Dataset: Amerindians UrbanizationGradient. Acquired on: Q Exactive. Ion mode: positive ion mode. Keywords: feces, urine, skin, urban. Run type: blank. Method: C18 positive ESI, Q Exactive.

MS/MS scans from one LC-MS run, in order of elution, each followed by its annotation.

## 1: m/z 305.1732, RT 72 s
58.0658 69 C3H8N+
69.0343 26
70.0656 74 C4H8N+
72.0812 51 C4H10N+
82.0654 52 C5H8N+
84.0445 33
84.0811 167 C5H10N+
86.0966 115 C5H12N+
99.0443 78 C5H7O2+
100.0759 999 C5H10NO+
101.0599 41 C5H9O2+
111.0442 29
116.0708 142 C5H10NO2+
118.0862 37
120.0811 45 C8H10N+
121.0288 30
123.0417 52
127.0392 32
128.0708 87 C6H10NO2+
129.1024 29
130.0865 52 C6H12NO2+
132.1022 117 C6H14NO2+
138.0551 25
146.0814 804 C6H12NO3+
156.0664 40 C7H10NO3+
158.1179 47 C8H16NO2+
169.1335 25
187.0857 32
205.0959 59 C11H13N2O2+
206.0842 55
213.1604 34
215.1394 47 C10H19N2O3+ (C3H6O3 lost)
241.1555 54 C12H21N2O3+ (CH2O2 + H2O lost)
259.1655 359 C12H23N2O4+ (CH2O2 lost)
287.1068 35
287.1618 73 C13H23N2O5+ (H2O lost)
Assignment: Likely formula C13H24N2O6 ([M+H]+, ion C13H25N2O6+). Class: Carboxylic acids and derivatives. Estimated probability 0.98.
Ranked candidates for C13H24N2O6 [M+H]+: CCC(C)C(NC(=O)C(NC(C)C(=O)O)C(C)O)C(=O)O (in silico) 5% | CCC(C)C(NC(=O)C(C)NC(C(=O)O)C(C)O)C(=O)O (in silico) 5% | something else 90%

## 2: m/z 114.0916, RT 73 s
55.0548 21 C4H7+ (C2H5NO lost)
55.9350 5
57.0341 10
58.0657 5
59.0497 13
67.0548 21 C5H7+ (CH5NO lost)
68.0499 10
69.0340 6
69.0703 336 C5H9+ (CH3NO lost)
70.0656 51 C4H8N+ (C2H4O lost)
71.0295 44
71.0496 14 C4H7O+ (C2H5N lost)
71.0859 11
72.0812 11
72.9375 116
73.0472 7
73.0652 47 C4H9O+ (C2H3N lost)
79.0546 25 C6H7+ (H2O + NH3 lost)
80.0346 9
85.0650 8
86.0968 5
87.0443 15
90.9479 53
91.0575 39
95.0490 8
95.0857 13
96.0809 30 C6H10N+ (H2O lost)
97.0285 5
97.0650 32 C6H9O+ (NH3 lost)
108.9585 13
114.0916 999 precursor
Assignment: The ion is C6H12NO+. Estimated probability 1.00.

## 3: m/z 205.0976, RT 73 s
56.9654 45
67.0547 16
70.0657 11
72.0813 12
74.0243 14 C2H4NO2+
81.0702 33
84.0810 34
85.0651 12
86.0965 18
118.0654 70 C8H8N+ (C3H5NO2 lost)
123.0806 12
123.1171 32
125.0601 15
129.0549 32
132.0808 43 C9H10N+ (C2H3NO2 lost)
140.1436 96
141.1472 18
143.0711 12
144.0812 100 C10H10N+ (CH3NO2 lost)
146.0603 699 C9H8NO+ (C2H5NO lost)
147.0640 17
151.0758 31
158.1543 12
159.0920 87 C10H11N2+ (CH2O2 lost)
169.0864 39
170.0603 39 C11H8NO+ (H2O + NH3 lost)
170.0907 11
176.1071 13
176.9896 30
178.0504 21
186.1491 51
187.1519 13
188.0709 999 C11H10NO2+ (NH3 lost)
189.0748 32
195.0001 116
205.0984 38 precursor
Assignment: C11H12N2O2, [M+H]+: Tryptophan or an isomer (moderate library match). NC(Cc1c[nH]c2ccccc12)C(=O)O Could also be O=C(O)CNCc1c[nH]c2ccccc12.

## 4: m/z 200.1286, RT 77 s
56.0501 71 C3H6N+
67.0546 49 C5H7+
69.0703 86 C5H9+
71.0496 55 C4H7O+
74.0967 72 C4H12N+
84.0810 71 C5H10N+
86.0966 198 C5H12N+
93.0701 70 C7H9+
94.0652 46 C6H8N+
95.0492 105 C6H7O+
95.0855 60 C7H11+
107.0492 89 C7H7O+ (C3H11NO2 lost)
109.1013 152 C8H13+ (C2H5NO3 lost)
112.0758 50 C6H10NO+ (C4H8O2 lost)
113.9639 59
114.0662 60
119.0858 58 C9H11+ (CH7NO3 lost)
125.0598 44 C7H9O2+ (C3H9NO lost)
125.0710 77
126.0917 45 C7H12NO+ (C3H6O2 lost)
128.1073 105 C7H14NO+ (C3H4O2 lost)
128.9508 117
135.0806 44 C9H11O+ (CH7NO2 lost)
135.9455 53
137.0965 86 C9H13O+ (CH5NO2 lost)
142.1227 45 C8H16NO+ (C2H2O2 lost)
145.1338 163
146.9616 103
154.0864 361 C8H12NO2+ (C2H6O lost)
154.1228 999 C9H16NO+ (CH2O2 lost)
155.0705 45 C8H11O3+ (C2H7N lost)
158.9612 44
172.1334 423 C9H18NO2+ (CO lost)
182.1176 59 C10H16NO2+ (H2O lost)
195.0449 74
200.1279 156 precursor
Assignment: Likely formula C10H17NO3 ([M+H]+, ion C10H18NO3+). Estimated probability 0.91.

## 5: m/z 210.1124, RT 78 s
55.0549 24
59.0496 18
69.0703 84 C5H9+
70.0657 18
71.0495 24
73.0652 32 C4H9O+
84.0811 39 C5H10N+
86.0966 32 C5H12N+
87.0444 17
93.0700 16
95.0493 14
96.0445 733 C5H6NO+
97.0651 15
99.0444 14
101.0598 24
105.0700 16
109.0650 26
109.0762 81
110.0602 22
121.0651 16
123.0809 20
126.1027 14
133.1013 14
136.0758 21
140.0346 27
147.0920 24
148.1125 17
149.0964 15
151.0754 13
163.0586 38
164.0710 15
164.1067 32 C10H14NO+ (CH2O2 lost)
165.0909 14
187.0076 21
192.1017 66 C11H14NO2+ (H2O lost)
210.1126 999 precursor
Assignment: The ion is C11H16NO3+. Estimated probability 0.94.
Ranked candidates for C11H15NO3 [M+H]+: CCC(C)C(C(=O)O)n1ccccc1=O (in silico) 15% | 2-(2-formylpyrrol-1-yl)-3-methylpentanoic acid, CCC(C)C(C(=O)O)n1cccc1C=O 5% | something else 80%

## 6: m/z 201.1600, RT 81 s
57.0340 29 C3H5O+
60.0450 11 C2H6NO+
69.0703 26 C5H9+
72.0447 55 C3H6NO+
86.0603 32 C4H8NO+
86.0966 759 C5H12N+
87.0998 15
100.1122 27
125.0710 40
128.1071 623 C7H14NO+ (C3H7NO lost)
129.1106 19
142.1229 278 C8H16NO+ (C2H5NO lost)
145.1337 999 C7H17N2O+ (C3H4O lost)
146.1375 30
154.1228 39
159.1494 285 C8H19N2O+ (C2H2O lost)
160.1530 11
172.1336 18
183.1495 33 C10H19N2O+ (H2O lost)
201.1599 294 precursor
Assignment: [M+H]+ of C10H20N2O2; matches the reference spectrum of CCC(=O)NCCCCCNC(C)=O.

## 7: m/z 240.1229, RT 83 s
55.0548 132 C4H7+
59.0497 25 C3H7O+
69.0705 11
70.0656 34 C4H8N+
72.0813 10
82.0655 11
83.0494 55 C5H7O+
84.0811 86 C5H10N+
86.0968 10
89.0597 16
94.0655 11
95.0495 12
99.0443 8
101.0599 198 C5H9O2+
108.0443 22 C6H6NO+
109.0652 8
110.0602 17
112.0871 9
120.0810 9
125.0475 17
126.0552 38 C6H8NO2+
127.0392 11
134.0964 19
140.0708 514 C7H10NO2+
141.0744 10
148.1126 9
166.0502 13
176.1073 15
180.1019 17
181.0858 9
194.0808 19
194.1298 10
221.1289 12
222.0768 17
222.1105 38
240.1230 999 precursor
Assignment: The ion is C12H18NO4+. Estimated probability 0.99.
Ranked candidates for C12H17NO4 [M+H]+: CCc1c(O)c(=O)ccn1CCCCC(=O)O (in silico) 17% | something else 83%

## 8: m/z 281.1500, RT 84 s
55.0548 45 C4H7+
70.0656 87 C4H8N+
72.0811 142 C4H10N+
83.0494 32 C5H7O+
84.0810 220 C5H10N+
86.0967 160 C5H12N+
87.0441 50 C4H7O2+
88.0758 30 C4H10NO+
96.0444 33 C5H6NO+
100.0757 30 C5H10NO+
101.0600 101 C5H9O2+
116.0709 47 C5H10NO2+
118.0865 84 C5H12NO2+
120.0810 87 C8H10N+
129.1021 77 C6H13N2O+
130.0652 31 C9H8N+
130.0865 61 C6H12NO2+
136.0759 45 C8H10NO+
146.0966 89 C10H12N+
148.1122 40 C10H14N+
163.1235 46 C10H15N2+
165.0548 86 C9H9O3+
175.0876 35 C10H11N2O+
180.1015 43 C10H14NO2+
181.0960 35
182.0809 30 C9H12NO3+ (C5H9NO lost)
195.1134 70 C10H15N2O2+ (C4H6O2 lost)
209.1288 34 C11H17N2O2+ (C3H4O2 lost)
217.1341 32 C13H17N2O+ (CH2O2 + H2O lost)
218.1172 53 C13H16NO2+ (CH5NO2 lost)
235.1440 76 C13H19N2O2+ (CH2O2 lost)
251.1390 34 C13H19N2O3+ (CH2O lost)
262.1178 40
263.1064 57
263.1395 65 C14H19N2O3+ (H2O lost)
281.1496 999 precursor
Assignment: Likely formula C14H20N2O4 ([M+H]+, ion C14H21N2O4+). Estimated probability 0.96.

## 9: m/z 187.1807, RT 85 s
55.0548 17
55.9350 18
57.0704 70 C4H9+
67.0547 16
69.0703 47 C5H9+
81.0701 45 C6H9+
84.0810 50 C5H10N+
85.0287 15
85.0650 89 C5H9O+
86.0966 999 C5H12N+
87.0999 26
88.0217 17
95.0857 36
99.0805 36
101.0602 17
102.0916 17
103.1230 95 C5H15N2+ (C5H8O lost)
109.0650 19
113.0236 22
114.0915 55 C6H12NO+ (C4H11N lost)
123.0806 79
127.0755 26
128.1071 28
129.1023 47 C6H13N2O+ (C4H10 lost)
141.0912 28
145.1336 41 C7H17N2O+ (C3H6 lost)
146.0602 34
151.0756 28
156.0312 20
159.0289 29
163.9407 18
169.0862 27
170.1542 414 C10H20NO+ (NH3 lost)
171.1575 15
181.9509 16
187.1807 568 precursor
Assignment: Likely formula C10H22N2O ([M+H]+, ion C10H23N2O+). Estimated probability 0.95.
Ranked candidates for C10H22N2O [M+H]+: C5:0 Cadaverine, CCCCC(=O)NCCCCCN (in silico) 6% | N-(5-aminopentyl)-3-methylbutanamide, CC(C)CC(=O)NCCCCCN (in silico) 5% | something else 89%

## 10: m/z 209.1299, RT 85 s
55.0548 35 C4H7+
69.0703 27 C5H9+
73.0651 14 C4H9O+
81.0699 13 C6H9+
83.0494 16 C5H7O+
84.0810 43 C5H10N+
84.9599 31
86.0966 15 C5H12N+
93.0700 18 C7H9+
95.0492 14 C6H7O+
96.0445 215 C5H6NO+
101.0599 28 C5H9O2+
105.0702 12 C8H9+
107.0857 14 C8H11+
108.0807 18 C7H10N+
109.0651 20 C7H9O+
109.0762 80 C6H9N2+
121.0650 15 C8H9O+ (C3H8N2O lost)
121.1014 18
131.0858 17 C10H11+ (CH6N2O2 lost)
135.0918 14 C8H11N2+ (C3H6O2 lost)
145.1014 15
147.0918 94 C9H11N2+ (C2H6O2 lost)
148.1125 16 C10H14N+ (CH3NO2 lost)
149.0598 24 C9H9O2+ (C2H8N2 lost)
149.0963 25
162.0552 147
163.0586 57
163.0753 18 C10H11O2+ (CH6N2 lost)
164.1071 19 C10H14NO+ (CH3NO lost)
190.0507 12
191.0686 21
191.1193 35 C11H15N2O+ (H2O lost)
191.1430 31
192.1014 16 C11H14NO2+ (NH3 lost)
209.1288 999 precursor
Assignment: The ion is C11H17N2O2+. Estimated probability 0.91.

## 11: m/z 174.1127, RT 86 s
55.0548 10
56.9654 10
57.0704 346 C4H9+
69.0703 12
72.0448 103 C3H6NO+
81.0702 68 C6H9+ (C2H7NO3 lost)
84.0810 14
85.0650 395 C5H9O+ (C3H7NO2 lost)
86.0966 25
90.0551 999 C3H8NO2+ (C5H8O lost)
91.0587 15
93.0701 11
95.0856 21
97.0649 30
99.0443 12
100.0759 10
109.0650 92 C7H9O+ (CH7NO2 lost)
110.0683 16
111.0442 33
114.0915 114 C6H12NO+ (C2H4O2 lost)
122.0194 10
127.0756 39
128.1072 11
130.0653 89
132.1022 13
137.0599 110
138.0632 20
146.0602 39
150.0142 12
155.0706 20
155.1069 29
156.1022 305 C8H14NO2+ (H2O lost)
156.1385 131
157.1066 11
157.1422 30
174.1126 33 precursor
Assignment: Likely formula C8H15NO3 ([M+H]+, ion C8H16NO3+). Estimated probability 0.97.

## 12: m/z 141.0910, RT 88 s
55.0184 111 C3H3O+ (C5H10O lost)
55.0548 66 C4H7+ (C4H6O2 lost)
56.9427 34
56.9654 116
57.0341 82 C3H5O+ (C5H8O lost)
58.9955 40
67.0547 167 C5H7+ (C3H6O2 lost)
69.0703 38
71.0495 201 C4H7O+ (C4H6O lost)
72.9375 93
79.0545 90 C6H7+ (C2H6O2 lost)
81.0338 30
81.0702 932 C6H9+ (C2H4O2 lost)
82.0735 31
85.0286 443 C4H5O2+ (C4H8 lost)
85.0650 32
90.9479 74
93.0703 35
95.0493 141 C6H7O+ (C2H6O lost)
95.0857 753 C7H11+ (CH2O2 lost)
96.0891 37
97.0650 999 C6H9O+ (C2H4O lost)
98.0681 35
99.0442 60 C5H7O2+ (C3H6 lost)
99.0805 65 C6H11O+ (C2H2O lost)
100.0245 36
105.0700 41 C8H9+ (2 H2O lost)
113.0599 62 C6H9O2+ (C2H4 lost)
113.9639 259
116.9659 66
123.0444 31
123.0806 401 C8H11O+ (H2O lost)
129.0204 33
130.0464 60
131.9744 122
141.0912 279 precursor
Assignment: The ion is C8H13O2+. May be an in-source fragment. Estimated probability 1.00.

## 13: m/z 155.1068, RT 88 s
55.0185 57 C3H3O+
55.0548 93 C4H7+
57.0705 94 C4H9+ (C5H6O2 lost)
67.0547 285 C5H7+ (C4H8O2 lost)
69.0704 165 C5H9+ (C4H6O2 lost)
71.0496 308 C4H7O+ (C5H8O lost)
72.9375 514
79.0545 115 C6H7+ (C3H8O2 lost)
81.0702 409 C6H9+ (C3H6O2 lost)
83.0493 86 C5H7O+ (C4H8O lost)
84.0810 59
85.0286 85 C4H5O2+ (C5H10 lost)
85.0650 318 C5H9O+ (C4H6O lost)
90.9478 234
91.0544 61 C7H7+ (C2H8O2 lost)
93.0701 259 C7H9+ (C2H6O2 lost)
95.0493 347 C6H7O+ (C3H8O lost)
95.0856 617 C7H11+ (C2H4O2 lost)
97.0649 974 C6H9O+ (C3H6O lost)
99.0442 889 C5H7O2+ (C4H8 lost)
107.0857 79 C8H11+ (CH4O2 lost)
109.0650 414 C7H9O+ (C2H6O lost)
109.1014 295 C8H13+ (CH2O2 lost)
110.0715 271
111.0443 268 C6H7O2+ (C3H8 lost)
111.0804 135 C7H11O+ (C2H4O lost)
113.9639 965
119.0856 60 C9H11+ (2 H2O lost)
126.0916 104
127.0756 108 C7H11O2+ (C2H4 lost)
128.1435 108
131.9744 514
137.0600 177
137.0962 288 C9H13O+ (H2O lost)
138.0914 60
155.1069 999 precursor
Assignment: The ion is C9H15O2+. May be an in-source fragment. Estimated probability 1.00.

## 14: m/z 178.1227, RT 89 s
55.0186 12
56.9655 14
58.0657 193 C3H8N+
59.0735 23
79.0546 13
81.0703 13
84.0810 24 C5H10N+ (C6H6O lost)
86.0969 10
89.0550 10
91.0543 130 C7H7+ (C4H9NO lost)
93.0701 13
95.0494 11
95.0859 12
105.0702 35 C8H9+ (C3H7NO lost)
106.0656 15
107.0491 14
117.0698 11
119.0493 490 C8H7O+ (C3H9N lost)
119.0863 15
120.0530 11
121.0649 16
131.0859 20
132.0447 22
133.0649 49 C9H9O+ (C2H7N lost)
133.1012 11
134.0602 237 C8H8NO+ (C3H8 lost)
134.0966 12
137.0596 12
142.0944 11
147.0441 11
149.0962 11
150.0551 14
160.0396 24
160.0758 42
161.0601 13
178.1226 999 precursor
Assignment: The ion is C11H16NO+. Estimated probability 1.00.
Ranked candidates for C11H16NO [M]+: (2-formylphenyl)methyl-trimethylazanium, C[N+](C)(C)Cc1ccccc1C=O 16% | trimethyl(phenacyl)azanium, C[N+](C)(C)CC(=O)c1ccccc1 9% | (3-formylphenyl)methyl-trimethylazanium, C[N+](C)(C)Cc1cccc(C=O)c1 6% | something else 69%

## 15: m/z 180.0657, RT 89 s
55.0184 48 C3H3O+
55.0548 25
56.9654 77
72.0812 46
79.0545 53 C6H7+
80.0498 121 C5H6N+
84.0811 63
91.0542 24
93.0701 34
95.0491 24
97.9915 26
105.0700 45 C8H9+ (CHNO3 lost)
106.0654 209 C7H8N+ (C2H2O3 lost)
108.0445 999 C6H6NO+ (C3H4O2 lost)
109.0480 32
110.0602 32
111.9686 28
116.0022 24
119.0491 30
119.0859 29
120.0525 35
120.0811 32
121.0649 81 C8H9O+ (CHNO2 lost)
122.0602 157 C7H8NO+ (C2H2O2 lost)
124.0391 21
133.0649 47
134.0602 440 C8H8NO+ (CH2O2 lost)
135.0627 22
135.0799 39
137.0600 27
137.1075 34
150.0549 50 C8H8NO2+ (CH2O lost)
152.0708 779 C8H10NO2+ (CO lost)
153.0747 27
161.1075 32
180.0657 124 precursor
Assignment: The ion is C9H10NO3+. Estimated probability 1.00.
Ranked candidates: 2-[2-formyl-5-(hydroxymethyl)pyrrol-1-yl]propanoic acid, CC(C(=O)O)n1c(C=O)ccc1CO as [M+H-H2O]+ (in silico) 17% | CC1C(=O)OCc2ccc(C=O)n21 as [M+H]+ 4% | something else 79%

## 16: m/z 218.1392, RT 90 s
71.0495 16
81.0701 11
84.0810 21
93.0700 20
95.0856 30
99.0442 299 C5H7O2+
109.1013 13
119.0856 21
123.0805 64 C8H11O+ (C2H9NO3 lost)
125.0599 37
127.0755 69 C7H11O2+ (C3H9NO2 lost)
137.0962 61 C9H13O+ (CH7NO3 lost)
141.0911 47 C8H13O2+ (C2H7NO2 lost)
147.0806 26
154.1229 11
155.1068 136 C9H15O2+ (CH5NO2 lost)
165.0912 233 C10H13O2+ (2 H2O + NH3 lost)
166.0946 12
183.1018 999 C10H15O3+ (H2O + NH3 lost)
184.1051 47
201.1126 11
Assignment: Likely formula C10H16O4 ([M+NH4]+, ion C10H20NO4+). Estimated probability 0.99.
Ranked candidates for C10H16O4 [M+NH4]+: 6,9-dioxo-decanoic acid, CC(=O)CCC(=O)CCCCC(=O)O 18% | something else 82%

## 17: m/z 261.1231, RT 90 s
55.0548 223 C4H7+
56.0500 55 C3H6N+
69.0704 42 C5H9+
70.0656 140 C4H8N+
72.0811 75 C4H10N+
83.0494 121 C5H7O+
84.0446 49 C4H6NO+
84.0810 284 C5H10N+
85.0287 43 C4H5O2+
86.0967 187 C5H12N+
101.0599 397 C5H9O2+
116.0709 46 C5H10NO2+
120.0808 83 C8H10N+
128.0705 57 C6H10NO2+
129.1023 88 C6H13N2O+
130.0864 56 C6H12NO2+
131.9936 83
132.0812 54 C9H10N+
136.0758 77 C8H10NO+
143.1070 75
146.0602 177 C9H8NO+
156.1021 46 C8H14NO2+
158.0095 71
159.0767 77 C6H11N2O3+
161.0712 620 C9H9N2O+
173.0710 46 C10H9N2O+ (C4H8O2 lost)
178.1225 45 C11H16NO+ (C3HNO2 lost)
188.0708 301 C11H10NO2+ (C3H7NO lost)
202.0497 56 C11H8NO3+ (C3H9N lost)
202.1078 47
206.1167 53 C12H16NO2+ (C2HNO lost)
207.1011 48 C12H15O3+ (C2H2N2 lost)
215.0456 47
224.1283 86
243.1154 45
261.1239 999 precursor
Assignment: The ion is C14H17N2O3+. Estimated probability 0.99.

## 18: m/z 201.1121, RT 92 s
55.0548 14
67.0546 22
69.0703 20
70.0655 18
71.0495 101 C4H7O+
81.0701 66 C6H9+
83.0494 17
84.0810 31
85.0651 28
86.0966 61
93.0700 67 C7H9+
95.0493 36
95.0857 124 C7H11+
97.0650 71 C6H9O+
99.0442 999 C5H7O2+
100.0474 20
101.0598 21
105.0698 15
109.0649 34
109.1014 60 C8H13+ (C2H4O4 lost)
113.0596 15
119.0857 79 C9H11+ (CH6O4 lost)
123.0805 176 C8H11O+ (C2H6O3 lost)
125.0599 119 C7H9O2+ (C3H8O2 lost)
127.0755 189 C7H11O2+ (C3H6O2 lost)
128.1070 23
137.0602 14
137.0963 210 C9H13O+ (CH2O2 + H2O lost)
141.0911 141 C8H13O2+ (C2H4O2 lost)
145.1337 26
147.0806 62 C10H11O+ (3 H2O lost)
155.1068 276 C9H15O2+ (CH2O2 lost)
165.0913 295 C10H13O2+ (2 H2O lost)
166.0949 15
183.1018 551 C10H15O3+ (H2O lost)
184.1053 28
Assignment: Likely formula C10H16O4 ([M+H]+, ion C10H17O4+). Estimated probability 0.91.
Ranked candidates for C10H16O4 [M+H]+: 6,9-dioxo-decanoic acid, CC(=O)CCC(=O)CCCCC(=O)O 31% | something else 69%
